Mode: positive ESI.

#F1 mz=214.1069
57.070 11 C4H9+
69.070 11 C5H9+
86.096 9 C5H12N+
112.075 16 C6H10NO+
128.034 15 C5H6NO3+ loss of C5H10O
140.034 59 C6H6NO3+ loss of C4H10O
151.073 9
154.086 8 C8H12NO2+ loss of C2H4O2
168.101 38 C9H14NO2+ loss of CH2O2
172.096 100 C8H14NO3+ loss of C2H2O
195.065 39
196.068 11
196.096 79 C10H14NO3+ loss of H2O
214.107 49 C10H16NO4+ precursor
Call: Composition C10H16NO4+; not identified further. (p = 0.99). Eluted at 2.8 min.

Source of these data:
Organism: Alternaria
MS platform: Q Exactive
Preparation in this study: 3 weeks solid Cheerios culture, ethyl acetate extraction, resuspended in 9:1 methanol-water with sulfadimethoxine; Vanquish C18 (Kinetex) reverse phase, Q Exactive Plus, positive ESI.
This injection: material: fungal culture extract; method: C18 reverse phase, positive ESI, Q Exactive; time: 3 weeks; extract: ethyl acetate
Title: Chemical and Genetic Fungal Diversity
